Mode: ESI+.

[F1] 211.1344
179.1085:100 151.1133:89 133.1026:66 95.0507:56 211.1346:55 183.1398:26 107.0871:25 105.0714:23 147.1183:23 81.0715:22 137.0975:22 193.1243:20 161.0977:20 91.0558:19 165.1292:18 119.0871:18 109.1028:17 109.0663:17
Ion formula C12H19O3+; adduct and structure open. Estimated probability 1.00. Retention time: 9.2 min.
Annotated peaks: 211.1346: C12H19O3+ precursor; 193.1243: C12H17O2+; 183.1398: C11H19O2+; 179.1085: C11H15O2+; 165.1292: C11H17O+; 161.0977: C11H13O+; 151.1133: C10H15O+; 147.1183: C11H15+; 137.0975: C9H13O+; 119.0871: C9H11+; 109.1028: C8H13+; 109.0663: C7H9O+; 107.0871: C8H11+; 105.0714: C8H9+; 95.0507: C6H7O+; 91.0558: C7H7+; 81.0715: C6H9+

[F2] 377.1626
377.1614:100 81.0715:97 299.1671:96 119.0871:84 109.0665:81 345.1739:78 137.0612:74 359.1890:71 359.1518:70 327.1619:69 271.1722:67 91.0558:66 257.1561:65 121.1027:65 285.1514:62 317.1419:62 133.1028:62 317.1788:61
Ion formula C20H25O7+; adduct and structure open. Estimated probability 1.00. Retention time: 9.2 min.
Annotated peaks: 377.1614: C20H25O7+ precursor; 359.1518: C20H23O6+; 317.1419: C18H21O5+; 299.1671: C19H23O3+; 285.1514: C18H21O3+; 271.1722: C18H23O2+; 257.1561: C17H21O2+; 137.0612: C8H9O2+; 119.0871: C9H11+; 109.0665: C7H9O+; 91.0558: C7H7+; 81.0715: C6H9+

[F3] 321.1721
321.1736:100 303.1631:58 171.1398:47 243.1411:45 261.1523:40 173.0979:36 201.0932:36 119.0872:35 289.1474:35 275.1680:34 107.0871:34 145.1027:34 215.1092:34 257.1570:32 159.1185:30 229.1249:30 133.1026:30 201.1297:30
Ion formula C18H25O5+; adduct and structure open. Estimated probability 1.00. Retention time: 9.1 min.
Annotated peaks: 321.1736: C18H25O5+ precursor; 303.1631: C18H23O4+; 289.1474: C17H21O4+; 275.1680: C17H23O3+; 261.1523: C16H21O3+; 257.1570: C17H21O2+; 243.1411: C16H19O2+; 229.1249: C15H17O2+; 215.1092: C14H15O2+; 201.1297: C14H17O+; 201.0932: C13H13O2+; 173.0979: C12H13O+; 171.1398: C10H19O2+; 159.1185: C12H15+; 119.0872: C9H11+; 107.0871: C8H11+

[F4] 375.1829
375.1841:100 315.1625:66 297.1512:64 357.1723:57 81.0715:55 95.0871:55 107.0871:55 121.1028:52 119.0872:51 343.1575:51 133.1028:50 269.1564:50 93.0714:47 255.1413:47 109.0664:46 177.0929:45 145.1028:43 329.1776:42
Ion formula C21H27O6+; adduct and structure open. Estimated probability 1.00. Retention time: 9.2 min.
Annotated peaks: 375.1841: C21H27O6+ precursor; 357.1723: C21H25O5+; 343.1575: C20H23O5+; 329.1776: C20H25O4+; 315.1625: C19H23O4+; 297.1512: C19H21O3+; 269.1564: C18H21O2+; 255.1413: C17H19O2+; 177.0929: C11H13O2+; 119.0872: C9H11+; 109.0664: C7H9O+; 107.0871: C8H11+; 95.0871: C7H11+; 93.0714: C7H9+; 81.0715: C6H9+

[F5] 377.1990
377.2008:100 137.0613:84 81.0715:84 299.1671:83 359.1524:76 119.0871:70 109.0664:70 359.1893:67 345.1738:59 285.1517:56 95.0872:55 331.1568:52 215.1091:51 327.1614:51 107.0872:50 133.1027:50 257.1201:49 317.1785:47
Ion formula C21H29O6+; adduct and structure open. Estimated probability 1.00. Retention time: 9.1 min.
Annotated peaks: 377.2008: C21H29O6+ precursor; 359.1893: C21H27O5+; 345.1738: C20H25O5+; 331.1568: C19H23O5+; 327.1614: C20H23O4+; 317.1785: C19H25O4+; 299.1671: C19H23O3+; 285.1517: C18H21O3+; 257.1201: C16H17O3+; 215.1091: C14H15O2+; 137.0613: C8H9O2+; 119.0871: C9H11+; 109.0664: C7H9O+; 107.0872: C8H11+; 95.0872: C7H11+; 81.0715: C6H9+

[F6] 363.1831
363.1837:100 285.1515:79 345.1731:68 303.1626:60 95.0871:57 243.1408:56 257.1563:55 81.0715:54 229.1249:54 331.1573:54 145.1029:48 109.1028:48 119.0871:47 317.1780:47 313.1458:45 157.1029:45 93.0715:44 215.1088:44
Ion C20H27O6+, likely [M+H]+ of C20H26O6; structure open. Estimated probability 0.83. Retention time: 9.1 min.
Ranked candidates for C20H26O6 [M+H]+: 0.08 Scabrolide C, C=C(C)C1CC(=O)CC2OC(C)(CC2=O)CC2C=C(C(=O)O2)C(OC)C1; 0.06 COC1CC2(C)C(=O)OC3C(O)c4c(cc(=O)oc4C(C)C)C(C)(C1)C32; 0.05 COC(=O)C1C2C3(CC4OC4C2(C)C(=O)O3)C2CCC3(O)CC12CC3C; 0.03 gibberellin A34 methyl ester, C=C1CC23CC1CCC2C12CC(O)C(O)C(C)(C(=O)O1)C2C3C(=O)OC; 0.78 not listed
Annotated peaks: 363.1837: C20H27O6+ precursor; 345.1731: C20H25O5+; 331.1573: C19H23O5+; 317.1780: C19H25O4+; 313.1458: C19H21O4+; 303.1626: C18H23O4+; 285.1515: C18H21O3+; 257.1563: C17H21O2+; 243.1408: C16H19O2+; 229.1249: C15H17O2+; 215.1088: C14H15O2+; 157.1029: C12H13+; 119.0871: C9H11+; 109.1028: C8H13+; 95.0871: C7H11+; 93.0715: C7H9+; 81.0715: C6H9+

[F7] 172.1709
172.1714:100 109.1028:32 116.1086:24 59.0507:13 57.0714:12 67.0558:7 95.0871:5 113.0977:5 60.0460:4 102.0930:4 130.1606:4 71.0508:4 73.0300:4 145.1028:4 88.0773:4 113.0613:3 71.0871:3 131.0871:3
Ion C10H22NO+, likely [M+H]+ of C10H21NO; structure open. Estimated probability 0.99. Retention time: 9.2 min.
Annotated peaks: 172.1714: C10H22NO+ precursor; 130.1606: C8H20N+; 116.1086: C6H14NO+; 113.0977: C7H13O+; 109.1028: C8H13+; 102.0930: C5H12NO+; 95.0871: C7H11+; 88.0773: C4H10NO+; 71.0871: C5H11+; 71.0508: C4H7O+; 67.0558: C5H7+; 60.0460: C2H6NO+; 59.0507: C3H7O+; 57.0714: C4H9+

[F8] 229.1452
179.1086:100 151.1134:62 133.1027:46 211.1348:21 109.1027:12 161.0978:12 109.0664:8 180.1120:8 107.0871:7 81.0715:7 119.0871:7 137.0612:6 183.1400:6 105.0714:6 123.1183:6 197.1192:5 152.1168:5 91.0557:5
Ion C12H21O4+, likely [M+H]+ of C12H20O4; structure open. Estimated probability 0.99. Retention time: 9.0 min.
Annotated peaks: 211.1348: C12H19O3+; 197.1192: C11H17O3+; 183.1400: C11H19O2+; 179.1086: C11H15O2+; 161.0978: C11H13O+; 151.1134: C10H15O+; 123.1183: C9H15+; 119.0871: C9H11+; 109.1027: C8H13+; 109.0664: C7H9O+; 107.0871: C8H11+; 105.0714: C8H9+; 91.0557: C7H7+; 81.0715: C6H9+

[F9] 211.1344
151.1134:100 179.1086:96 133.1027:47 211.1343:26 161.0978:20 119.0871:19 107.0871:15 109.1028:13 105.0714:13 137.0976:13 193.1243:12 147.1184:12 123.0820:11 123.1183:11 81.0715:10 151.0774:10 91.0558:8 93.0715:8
Ion formula C12H19O3+; adduct and structure open. Estimated probability 1.00. Retention time: 9.0 min.
Annotated peaks: 211.1343: C12H19O3+ precursor; 193.1243: C12H17O2+; 179.1086: C11H15O2+; 161.0978: C11H13O+; 151.1134: C10H15O+; 151.0774: C9H11O2+; 147.1184: C11H15+; 137.0976: C9H13O+; 123.1183: C9H15+; 119.0871: C9H11+; 109.1028: C8H13+; 107.0871: C8H11+; 105.0714: C8H9+; 93.0715: C7H9+; 91.0558: C7H7+; 81.0715: C6H9+

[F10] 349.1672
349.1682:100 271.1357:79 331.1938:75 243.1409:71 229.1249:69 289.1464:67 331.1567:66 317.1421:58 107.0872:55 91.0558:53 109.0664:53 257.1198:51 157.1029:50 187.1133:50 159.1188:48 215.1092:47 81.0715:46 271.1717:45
Ion formula C19H25O6+; adduct and structure open. Estimated probability 1.00. Retention time: 9.0 min.
Annotated peaks: 349.1682: C19H25O6+ precursor; 331.1567: C19H23O5+; 317.1421: C18H21O5+; 289.1464: C17H21O4+; 271.1717: C18H23O2+; 271.1357: C17H19O3+; 257.1198: C16H17O3+; 243.1409: C16H19O2+; 229.1249: C15H17O2+; 215.1092: C14H15O2+; 187.1133: C13H15O+; 159.1188: C12H15+; 157.1029: C12H13+; 109.0664: C7H9O+; 107.0872: C8H11+; 91.0558: C7H7+; 81.0715: C6H9+

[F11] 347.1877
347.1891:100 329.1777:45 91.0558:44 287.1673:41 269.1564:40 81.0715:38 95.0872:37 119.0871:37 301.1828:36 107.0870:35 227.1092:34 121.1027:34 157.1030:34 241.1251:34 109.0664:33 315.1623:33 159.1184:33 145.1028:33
Ion formula C20H27O5+; adduct and structure open. Estimated probability 1.00. Retention time: 9.2 min.
Annotated peaks: 347.1891: C20H27O5+ precursor; 329.1777: C20H25O4+; 315.1623: C19H23O4+; 301.1828: C19H25O3+; 287.1673: C18H23O3+; 269.1564: C18H21O2+; 241.1251: C16H17O2+; 227.1092: C15H15O2+; 159.1184: C12H15+; 157.1030: C12H13+; 119.0871: C9H11+; 109.0664: C7H9O+; 107.0870: C8H11+; 95.0872: C7H11+; 91.0558: C7H7+; 81.0715: C6H9+

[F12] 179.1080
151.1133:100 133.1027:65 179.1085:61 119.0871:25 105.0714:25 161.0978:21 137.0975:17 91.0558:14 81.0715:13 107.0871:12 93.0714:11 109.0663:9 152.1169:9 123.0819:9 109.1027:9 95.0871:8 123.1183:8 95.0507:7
Ion formula C11H15O2+; adduct and structure open. Estimated probability 1.00. Retention time: 9.0 min.
Annotated peaks: 179.1085: C11H15O2+ precursor; 161.0978: C11H13O+; 151.1133: C10H15O+; 137.0975: C9H13O+; 123.1183: C9H15+; 119.0871: C9H11+; 109.1027: C8H13+; 109.0663: C7H9O+; 107.0871: C8H11+; 105.0714: C8H9+; 95.0871: C7H11+; 95.0507: C6H7O+; 93.0714: C7H9+; 91.0558: C7H7+; 81.0715: C6H9+

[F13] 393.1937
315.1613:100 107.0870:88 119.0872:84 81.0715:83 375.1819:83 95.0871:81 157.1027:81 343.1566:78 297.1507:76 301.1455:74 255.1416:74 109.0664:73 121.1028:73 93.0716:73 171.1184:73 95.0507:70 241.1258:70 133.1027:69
Ion C21H29O7+, likely [M+H]+ of C21H28O7; structure open. Estimated probability 0.80. Retention time: 9.1 min.
Annotated peaks: 343.1566: C20H23O5+; 315.1613: C19H23O4+; 301.1455: C18H21O4+; 297.1507: C19H21O3+; 255.1416: C17H19O2+; 241.1258: C16H17O2+; 171.1184: C13H15+; 157.1027: C12H13+; 119.0872: C9H11+; 109.0664: C7H9O+; 107.0870: C8H11+; 95.0871: C7H11+; 95.0507: C6H7O+; 93.0716: C7H9+; 81.0715: C6H9+

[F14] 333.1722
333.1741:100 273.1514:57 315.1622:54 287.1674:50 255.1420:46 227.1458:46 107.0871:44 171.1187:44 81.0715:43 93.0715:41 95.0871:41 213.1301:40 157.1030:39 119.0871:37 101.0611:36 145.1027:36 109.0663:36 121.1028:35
Ion formula C19H25O5+; adduct and structure open. Estimated probability 1.00. Retention time: 9.0 min.
Annotated peaks: 333.1741: C19H25O5+ precursor; 315.1622: C19H23O4+; 287.1674: C18H23O3+; 273.1514: C17H21O3+; 255.1420: C17H19O2+; 227.1458: C16H19O+; 213.1301: C15H17O+; 171.1187: C13H15+; 157.1030: C12H13+; 119.0871: C9H11+; 109.0663: C7H9O+; 107.0871: C8H11+; 101.0611: C5H9O2+; 95.0871: C7H11+; 93.0715: C7H9+; 81.0715: C6H9+

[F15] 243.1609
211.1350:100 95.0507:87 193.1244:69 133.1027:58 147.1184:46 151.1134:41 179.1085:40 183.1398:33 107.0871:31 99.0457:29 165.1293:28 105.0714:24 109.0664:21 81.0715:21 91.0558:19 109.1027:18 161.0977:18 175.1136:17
Ion C13H23O4+, likely [M+H]+ of C13H22O4; structure open. Estimated probability 0.96. Retention time: 9.2 min.
Ranked candidates for C13H22O4 [M+H]+: 0.11 methyl 8,11-dioxododecanoate, COC(=O)CCCCCCC(=O)CCC(C)=O; 0.89 not listed
Annotated peaks: 211.1350: C12H19O3+; 193.1244: C12H17O2+; 183.1398: C11H19O2+; 179.1085: C11H15O2+; 175.1136: C12H15O+; 165.1293: C11H17O+; 161.0977: C11H13O+; 151.1134: C10H15O+; 147.1184: C11H15+; 109.1027: C8H13+; 109.0664: C7H9O+; 107.0871: C8H11+; 105.0714: C8H9+; 99.0457: C5H7O2+; 95.0507: C6H7O+; 91.0558: C7H7+; 81.0715: C6H9+

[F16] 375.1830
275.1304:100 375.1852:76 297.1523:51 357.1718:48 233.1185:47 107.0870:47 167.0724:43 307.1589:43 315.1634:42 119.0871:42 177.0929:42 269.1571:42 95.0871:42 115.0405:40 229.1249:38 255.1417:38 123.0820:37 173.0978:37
Ion formula C21H27O6+; adduct and structure open. Estimated probability 1.00. Retention time: 9.0 min.
Annotated peaks: 375.1852: C21H27O6+ precursor; 357.1718: C21H25O5+; 315.1634: C19H23O4+; 307.1589: C17H23O5+; 297.1523: C19H21O3+; 275.1304: C16H19O4+; 269.1571: C18H21O2+; 255.1417: C17H19O2+; 229.1249: C15H17O2+; 177.0929: C11H13O2+; 173.0978: C12H13O+; 167.0724: C9H11O3+; 119.0871: C9H11+; 115.0405: C5H7O3+; 107.0870: C8H11+; 95.0871: C7H11+

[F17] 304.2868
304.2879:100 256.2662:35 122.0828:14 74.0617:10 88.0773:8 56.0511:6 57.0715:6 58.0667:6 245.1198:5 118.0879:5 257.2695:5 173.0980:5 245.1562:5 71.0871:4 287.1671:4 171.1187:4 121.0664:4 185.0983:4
Ion formula C17H38NO3+; adduct and structure open. Estimated probability 0.90. Retention time: 9.0 min.
Annotated peaks: 304.2879: C17H38NO3+ precursor; 256.2662: C16H34NO+; 122.0828: C4H12NO3+; 118.0879: C5H12NO2+; 88.0773: C4H10NO+; 74.0617: C3H8NO+; 71.0871: C5H11+; 58.0667: C3H8N+; 57.0715: C4H9+; 56.0511: C3H6N+

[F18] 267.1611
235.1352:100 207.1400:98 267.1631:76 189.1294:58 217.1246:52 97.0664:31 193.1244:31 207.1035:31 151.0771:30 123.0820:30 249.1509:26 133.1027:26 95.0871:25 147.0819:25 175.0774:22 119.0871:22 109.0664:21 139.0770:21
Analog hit: Methyl jasmonate | CCC=CCC1C(=O)CCC1CC(=O)OC | [M+H]+ | delta +42.0106 | +C2H2O. Ion C15H23O4+, neutral C15H22O4. The formula is firmer than the structure. Retention time: 9.0 min.
Annotated peaks: 267.1631: C15H23O4+ precursor; 249.1509: C15H21O3+; 235.1352: C14H19O3+; 217.1246: C14H17O2+; 207.1400: C13H19O2+; 207.1035: C12H15O3+; 193.1244: C12H17O2+; 189.1294: C13H17O+; 151.0771: C9H11O2+; 147.0819: C10H11O+; 139.0770: C8H11O2+; 119.0871: C9H11+; 109.0664: C7H9O+; 97.0664: C6H9O+; 95.0871: C7H11+

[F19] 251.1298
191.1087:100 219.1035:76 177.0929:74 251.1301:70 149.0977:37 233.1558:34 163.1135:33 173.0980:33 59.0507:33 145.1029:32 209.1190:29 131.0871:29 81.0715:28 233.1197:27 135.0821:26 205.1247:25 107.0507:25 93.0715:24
Ion formula C14H19O4+; adduct and structure open. Estimated probability 1.00. Retention time: 9.0 min.
Annotated peaks: 251.1301: C14H19O4+ precursor; 233.1197: C14H17O3+; 219.1035: C13H15O3+; 209.1190: C12H17O3+; 205.1247: C13H17O2+; 191.1087: C12H15O2+; 177.0929: C11H13O2+; 173.0980: C12H13O+; 163.1135: C11H15O+; 149.0977: C10H13O+; 131.0871: C10H11+; 107.0507: C7H7O+; 93.0715: C7H9+; 81.0715: C6H9+; 59.0507: C3H7O+

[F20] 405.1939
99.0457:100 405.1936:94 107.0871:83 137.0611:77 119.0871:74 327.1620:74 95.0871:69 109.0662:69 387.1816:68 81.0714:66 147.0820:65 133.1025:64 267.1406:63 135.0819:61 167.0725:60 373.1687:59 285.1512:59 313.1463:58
Ion formula C22H29O7+; adduct and structure open. Estimated probability 1.00. Retention time: 9.1 min.
Annotated peaks: 405.1936: C22H29O7+ precursor; 373.1687: C21H25O6+; 327.1620: C20H23O4+; 313.1463: C19H21O4+; 285.1512: C18H21O3+; 267.1406: C18H19O2+; 167.0725: C9H11O3+; 147.0820: C10H11O+; 137.0611: C8H9O2+; 119.0871: C9H11+; 109.0662: C7H9O+; 107.0871: C8H11+; 99.0457: C5H7O2+; 95.0871: C7H11+; 81.0714: C6H9+

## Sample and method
Listed for the study as a whole: Synechococcus, environmental samples
MS platform: Q Exactive
Material: marine DOM
Method: Pos mode, MS2
Project: Dissolved organic matter and algal extract Interlab Study 2021
